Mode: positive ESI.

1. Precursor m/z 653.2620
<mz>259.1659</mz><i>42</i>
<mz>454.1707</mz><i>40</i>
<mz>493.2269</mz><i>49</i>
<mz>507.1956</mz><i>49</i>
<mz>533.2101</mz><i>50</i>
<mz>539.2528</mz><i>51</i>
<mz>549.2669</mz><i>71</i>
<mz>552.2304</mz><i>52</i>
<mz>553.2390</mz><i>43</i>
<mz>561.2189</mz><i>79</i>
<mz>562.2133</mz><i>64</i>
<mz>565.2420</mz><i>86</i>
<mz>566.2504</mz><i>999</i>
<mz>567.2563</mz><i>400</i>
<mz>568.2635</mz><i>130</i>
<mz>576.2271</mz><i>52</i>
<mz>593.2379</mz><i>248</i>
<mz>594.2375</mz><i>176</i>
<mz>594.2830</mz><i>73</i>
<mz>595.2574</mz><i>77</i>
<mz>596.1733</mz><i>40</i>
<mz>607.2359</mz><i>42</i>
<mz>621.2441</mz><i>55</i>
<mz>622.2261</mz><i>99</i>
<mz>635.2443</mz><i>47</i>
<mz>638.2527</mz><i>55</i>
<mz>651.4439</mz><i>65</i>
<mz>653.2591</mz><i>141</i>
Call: Fragments: 595.2574 C34H38F3N2O2S+, 594.2830 C35H39F3NO4+. Level 4: C36H39F3N2O4S | [M+H]+. Elutes at 7.7 min.

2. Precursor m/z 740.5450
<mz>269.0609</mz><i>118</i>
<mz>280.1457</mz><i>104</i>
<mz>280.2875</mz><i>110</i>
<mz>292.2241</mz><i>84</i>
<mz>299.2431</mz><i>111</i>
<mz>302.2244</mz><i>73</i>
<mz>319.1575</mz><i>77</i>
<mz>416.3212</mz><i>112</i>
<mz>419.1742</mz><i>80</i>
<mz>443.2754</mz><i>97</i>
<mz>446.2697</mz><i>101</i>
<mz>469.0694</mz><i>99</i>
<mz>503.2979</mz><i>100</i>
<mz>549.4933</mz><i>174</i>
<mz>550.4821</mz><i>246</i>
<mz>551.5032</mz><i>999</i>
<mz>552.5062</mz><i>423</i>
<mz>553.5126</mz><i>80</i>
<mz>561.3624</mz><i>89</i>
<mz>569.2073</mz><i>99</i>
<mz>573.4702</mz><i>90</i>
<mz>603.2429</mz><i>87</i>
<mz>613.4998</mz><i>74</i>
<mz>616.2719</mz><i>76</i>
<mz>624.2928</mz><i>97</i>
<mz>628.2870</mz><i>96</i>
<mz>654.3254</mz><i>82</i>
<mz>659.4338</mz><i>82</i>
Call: Fragment formulas: 551.5032 C35H67O4+, 503.2979 C22H48O10P+, 443.2754 C20H44O8P+. Fragments are those of a phosphatidylglycerol (or its isomer BMP). Mass fits PG 32:0, C38H75O10P, as [M+NH4]+. Elutes at 7.1 min.

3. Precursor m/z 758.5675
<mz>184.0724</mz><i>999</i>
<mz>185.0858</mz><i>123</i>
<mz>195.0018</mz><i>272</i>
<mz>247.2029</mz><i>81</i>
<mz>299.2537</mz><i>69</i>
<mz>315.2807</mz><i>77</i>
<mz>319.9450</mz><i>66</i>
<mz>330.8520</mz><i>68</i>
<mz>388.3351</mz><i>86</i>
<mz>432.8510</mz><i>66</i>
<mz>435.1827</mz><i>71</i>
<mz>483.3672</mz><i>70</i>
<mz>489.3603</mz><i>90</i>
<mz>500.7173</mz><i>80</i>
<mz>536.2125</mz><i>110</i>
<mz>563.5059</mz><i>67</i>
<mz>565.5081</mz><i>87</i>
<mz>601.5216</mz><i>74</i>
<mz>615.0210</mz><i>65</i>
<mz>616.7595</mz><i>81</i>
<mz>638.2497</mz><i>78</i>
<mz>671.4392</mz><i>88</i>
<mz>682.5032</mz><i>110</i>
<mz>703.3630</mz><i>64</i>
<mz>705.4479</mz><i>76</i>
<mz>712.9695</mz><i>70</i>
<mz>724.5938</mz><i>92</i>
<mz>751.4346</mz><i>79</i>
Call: phosphatidylcholine; PC 34:2; C42H80NO8P; [M+H]+. Elutes at 7.4 min.

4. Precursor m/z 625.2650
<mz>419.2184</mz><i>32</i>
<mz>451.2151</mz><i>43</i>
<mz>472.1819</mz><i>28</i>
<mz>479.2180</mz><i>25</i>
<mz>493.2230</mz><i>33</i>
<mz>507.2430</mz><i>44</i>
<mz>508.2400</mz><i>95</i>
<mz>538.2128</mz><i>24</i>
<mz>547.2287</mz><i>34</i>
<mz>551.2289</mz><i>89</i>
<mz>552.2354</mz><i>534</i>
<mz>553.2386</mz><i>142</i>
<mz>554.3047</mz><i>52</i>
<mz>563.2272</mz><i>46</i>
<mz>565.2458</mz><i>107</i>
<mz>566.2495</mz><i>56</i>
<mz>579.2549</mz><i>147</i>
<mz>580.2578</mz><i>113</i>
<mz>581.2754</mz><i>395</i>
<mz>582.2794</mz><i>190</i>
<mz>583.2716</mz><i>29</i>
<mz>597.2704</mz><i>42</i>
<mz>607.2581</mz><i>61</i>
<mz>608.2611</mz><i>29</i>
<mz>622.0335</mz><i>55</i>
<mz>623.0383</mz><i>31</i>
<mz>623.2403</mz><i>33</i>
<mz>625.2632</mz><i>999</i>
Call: Assigned ions: 581.2754 C34H37N4O5+, 552.2354 C34H34NO6+. Likely formula C35H36N4O7 ([M+H]+, ion C35H37N4O7+). Likely class: Tetrapyrroles and derivatives. Elutes at 6.9 min.
Ranked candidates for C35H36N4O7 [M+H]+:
- CC1=C(CCC(=O)O)C2=CC3=NC(=Cc4[nH]c(c(=C(C)O)c4C)=CC4=NC(=CC1=N2)C(CCC(=O)O)=C4C)C(C)=C3CCC(=O)O 13%
- something else 87%

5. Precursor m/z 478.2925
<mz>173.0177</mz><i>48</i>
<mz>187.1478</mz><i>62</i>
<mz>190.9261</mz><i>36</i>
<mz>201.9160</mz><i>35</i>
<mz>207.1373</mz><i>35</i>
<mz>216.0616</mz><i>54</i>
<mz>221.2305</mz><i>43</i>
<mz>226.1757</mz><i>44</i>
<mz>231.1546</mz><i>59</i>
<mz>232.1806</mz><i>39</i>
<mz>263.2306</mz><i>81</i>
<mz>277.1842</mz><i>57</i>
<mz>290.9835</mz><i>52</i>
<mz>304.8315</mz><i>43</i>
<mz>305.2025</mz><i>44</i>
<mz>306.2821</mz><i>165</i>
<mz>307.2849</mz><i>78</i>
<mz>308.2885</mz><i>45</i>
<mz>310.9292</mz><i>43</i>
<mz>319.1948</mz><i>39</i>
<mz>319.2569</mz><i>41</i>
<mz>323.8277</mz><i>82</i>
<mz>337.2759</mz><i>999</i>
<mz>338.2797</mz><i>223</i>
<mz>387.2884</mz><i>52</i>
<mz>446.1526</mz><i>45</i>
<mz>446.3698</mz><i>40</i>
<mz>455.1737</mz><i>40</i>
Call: LPE 18:2, C23H44NO7P, [M+H]+; lysophosphatidylethanolamine by its class-specific fragments. The chain is known only by its carbons and double bonds. Elutes at 6.3 min.

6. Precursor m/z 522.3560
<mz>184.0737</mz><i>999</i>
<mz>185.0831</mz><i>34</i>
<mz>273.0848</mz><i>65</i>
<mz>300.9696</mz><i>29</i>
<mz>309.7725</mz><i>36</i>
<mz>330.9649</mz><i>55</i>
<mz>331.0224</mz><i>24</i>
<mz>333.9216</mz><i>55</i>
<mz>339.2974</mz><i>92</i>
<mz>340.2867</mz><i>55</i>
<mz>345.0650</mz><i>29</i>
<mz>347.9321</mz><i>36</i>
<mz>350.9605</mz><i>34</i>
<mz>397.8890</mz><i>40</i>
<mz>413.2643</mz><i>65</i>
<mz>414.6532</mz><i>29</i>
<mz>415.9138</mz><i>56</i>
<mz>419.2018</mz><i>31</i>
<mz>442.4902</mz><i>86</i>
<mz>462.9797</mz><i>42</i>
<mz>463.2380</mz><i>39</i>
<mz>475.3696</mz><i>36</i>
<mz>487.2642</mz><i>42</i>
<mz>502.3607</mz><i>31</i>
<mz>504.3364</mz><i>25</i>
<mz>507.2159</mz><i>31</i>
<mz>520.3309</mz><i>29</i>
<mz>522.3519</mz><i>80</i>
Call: Fragments: 413.2643 C19H42O7P+, 184.0737 C5H15NO4P+. The ion is C26H53NO7P+. Elutes at 6.7 min.

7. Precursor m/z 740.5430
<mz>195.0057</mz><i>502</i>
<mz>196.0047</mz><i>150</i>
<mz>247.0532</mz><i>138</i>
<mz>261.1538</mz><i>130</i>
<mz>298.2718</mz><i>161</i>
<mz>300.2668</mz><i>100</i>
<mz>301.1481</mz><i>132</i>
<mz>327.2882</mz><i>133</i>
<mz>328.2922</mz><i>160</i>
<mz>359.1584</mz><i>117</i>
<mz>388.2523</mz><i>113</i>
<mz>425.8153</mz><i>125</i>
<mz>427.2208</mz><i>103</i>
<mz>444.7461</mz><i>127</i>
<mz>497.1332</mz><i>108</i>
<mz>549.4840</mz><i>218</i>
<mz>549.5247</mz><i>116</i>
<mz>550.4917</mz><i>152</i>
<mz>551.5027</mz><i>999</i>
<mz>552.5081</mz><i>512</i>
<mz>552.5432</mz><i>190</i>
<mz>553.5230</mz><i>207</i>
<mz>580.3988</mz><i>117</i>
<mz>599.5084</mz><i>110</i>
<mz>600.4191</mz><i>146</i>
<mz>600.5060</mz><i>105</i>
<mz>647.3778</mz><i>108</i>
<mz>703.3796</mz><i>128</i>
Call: Assigned ions: 580.3988 C29H59NO8P+, 551.5027 C35H67O4+, 327.2882 C20H39O3+, 195.0057 C5H8O6P+. PG 32:0, C38H75O10P, [M+NH4]+; phosphatidylglycerol (or its isomer BMP) by its class-specific fragments. Elutes at 7.7 min.

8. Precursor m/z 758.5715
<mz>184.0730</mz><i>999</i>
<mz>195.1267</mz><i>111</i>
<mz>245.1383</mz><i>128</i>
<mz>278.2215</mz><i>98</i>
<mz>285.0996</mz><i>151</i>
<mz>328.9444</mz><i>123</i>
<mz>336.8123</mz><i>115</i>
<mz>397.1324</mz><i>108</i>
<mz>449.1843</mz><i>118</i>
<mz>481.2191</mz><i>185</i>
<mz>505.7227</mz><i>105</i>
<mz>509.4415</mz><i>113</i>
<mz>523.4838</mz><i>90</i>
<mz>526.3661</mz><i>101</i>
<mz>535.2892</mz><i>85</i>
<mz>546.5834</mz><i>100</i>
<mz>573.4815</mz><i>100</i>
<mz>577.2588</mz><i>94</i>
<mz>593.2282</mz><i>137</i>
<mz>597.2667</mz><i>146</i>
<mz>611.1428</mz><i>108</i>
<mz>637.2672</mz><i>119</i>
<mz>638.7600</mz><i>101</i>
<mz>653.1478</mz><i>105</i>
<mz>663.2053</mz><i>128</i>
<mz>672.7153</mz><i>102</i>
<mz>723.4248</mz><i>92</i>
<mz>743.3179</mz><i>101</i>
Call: Peaks explained: 245.1383 C12H21O5+, 184.0730 C5H15NO4P+. PC 34:2, C42H80NO8P, [M+H]+; phosphatidylcholine by its class-specific fragments. Elutes at 6.9 min.

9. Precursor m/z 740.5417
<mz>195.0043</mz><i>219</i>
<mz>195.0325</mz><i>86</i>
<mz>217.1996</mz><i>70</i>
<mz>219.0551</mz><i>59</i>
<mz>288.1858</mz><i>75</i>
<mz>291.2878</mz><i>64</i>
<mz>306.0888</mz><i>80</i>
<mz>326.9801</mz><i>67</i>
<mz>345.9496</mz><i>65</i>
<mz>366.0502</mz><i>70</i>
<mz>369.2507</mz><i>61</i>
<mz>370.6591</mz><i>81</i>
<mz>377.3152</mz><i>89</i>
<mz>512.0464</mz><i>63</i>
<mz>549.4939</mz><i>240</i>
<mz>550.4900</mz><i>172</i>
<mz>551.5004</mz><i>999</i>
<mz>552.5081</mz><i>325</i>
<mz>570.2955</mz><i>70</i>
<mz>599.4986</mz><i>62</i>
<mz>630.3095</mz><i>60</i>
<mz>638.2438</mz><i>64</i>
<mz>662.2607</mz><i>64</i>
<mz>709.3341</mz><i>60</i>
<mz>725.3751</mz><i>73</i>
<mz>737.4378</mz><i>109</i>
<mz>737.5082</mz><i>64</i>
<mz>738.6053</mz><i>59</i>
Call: Main product ions: 551.5004 C35H67O4+, 195.0043 C5H8O6P+. [M+NH4]+ of PG 32:0, C38H75O10P (rule-based lipid annotation). Elutes at 7.6 min.

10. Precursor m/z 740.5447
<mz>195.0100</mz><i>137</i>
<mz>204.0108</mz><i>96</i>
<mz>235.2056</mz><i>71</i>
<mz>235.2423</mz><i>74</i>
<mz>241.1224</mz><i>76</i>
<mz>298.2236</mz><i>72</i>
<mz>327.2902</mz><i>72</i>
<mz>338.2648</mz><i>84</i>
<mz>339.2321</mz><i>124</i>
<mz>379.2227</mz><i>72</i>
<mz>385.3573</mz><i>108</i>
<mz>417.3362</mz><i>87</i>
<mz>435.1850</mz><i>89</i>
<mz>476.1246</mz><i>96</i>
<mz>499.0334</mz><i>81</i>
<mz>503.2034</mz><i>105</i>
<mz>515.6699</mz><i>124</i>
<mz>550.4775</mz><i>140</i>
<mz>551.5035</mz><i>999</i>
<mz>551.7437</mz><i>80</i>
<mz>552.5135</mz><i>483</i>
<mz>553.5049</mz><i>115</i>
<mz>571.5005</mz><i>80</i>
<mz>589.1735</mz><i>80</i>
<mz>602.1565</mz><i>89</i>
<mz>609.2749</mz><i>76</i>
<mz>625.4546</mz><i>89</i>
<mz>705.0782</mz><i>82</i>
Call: Assigned ions: 551.5035 C35H67O4+, 339.2321 C23H31O2+. Lipid: PG 32:0 (C38H75O10P, [M+NH4]+). Elutes at 7.3 min.

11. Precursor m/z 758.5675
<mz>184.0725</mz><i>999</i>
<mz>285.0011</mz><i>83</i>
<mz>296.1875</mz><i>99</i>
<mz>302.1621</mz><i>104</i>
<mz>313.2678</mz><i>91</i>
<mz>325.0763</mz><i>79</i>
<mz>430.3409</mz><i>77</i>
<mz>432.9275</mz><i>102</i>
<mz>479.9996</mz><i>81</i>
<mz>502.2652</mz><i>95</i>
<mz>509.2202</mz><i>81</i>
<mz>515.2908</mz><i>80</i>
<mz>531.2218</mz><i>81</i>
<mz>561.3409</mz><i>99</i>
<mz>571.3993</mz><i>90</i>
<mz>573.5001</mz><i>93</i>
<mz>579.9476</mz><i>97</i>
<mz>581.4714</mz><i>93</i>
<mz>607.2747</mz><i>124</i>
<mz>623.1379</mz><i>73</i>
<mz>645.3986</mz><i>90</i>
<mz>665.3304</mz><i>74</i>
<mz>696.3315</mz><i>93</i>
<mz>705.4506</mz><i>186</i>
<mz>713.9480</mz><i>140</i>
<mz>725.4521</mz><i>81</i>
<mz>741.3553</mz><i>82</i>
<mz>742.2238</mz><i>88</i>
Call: Peaks explained: 581.4714 C35H66O4P+, 184.0725 C5H15NO4P+. phosphatidylcholine; PC 34:2; C42H80NO8P; [M+H]+. Elutes at 7.3 min.

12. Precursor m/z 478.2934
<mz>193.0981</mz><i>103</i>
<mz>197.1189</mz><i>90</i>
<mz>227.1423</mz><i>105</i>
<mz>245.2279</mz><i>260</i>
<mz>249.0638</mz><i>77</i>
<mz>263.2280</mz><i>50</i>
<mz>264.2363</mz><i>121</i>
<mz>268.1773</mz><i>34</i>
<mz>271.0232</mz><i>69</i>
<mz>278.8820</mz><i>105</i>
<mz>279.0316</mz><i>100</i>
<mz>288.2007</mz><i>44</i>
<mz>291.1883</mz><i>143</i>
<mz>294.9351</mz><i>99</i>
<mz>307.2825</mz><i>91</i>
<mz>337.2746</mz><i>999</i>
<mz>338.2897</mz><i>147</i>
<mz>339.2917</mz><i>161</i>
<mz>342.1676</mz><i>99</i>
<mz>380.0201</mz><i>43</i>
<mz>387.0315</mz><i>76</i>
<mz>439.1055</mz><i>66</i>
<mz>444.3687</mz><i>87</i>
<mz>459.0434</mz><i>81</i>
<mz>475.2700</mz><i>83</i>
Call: Fragments: 337.2746 C21H37O3+, 227.1423 C16H19O+. Fragments are those of a lysophosphatidylethanolamine. Mass fits LPE 18:2, C23H44NO7P, as [M+H]+. Elutes at 6.2 min.

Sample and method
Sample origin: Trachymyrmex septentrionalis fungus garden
MS platform: maXis
Sample: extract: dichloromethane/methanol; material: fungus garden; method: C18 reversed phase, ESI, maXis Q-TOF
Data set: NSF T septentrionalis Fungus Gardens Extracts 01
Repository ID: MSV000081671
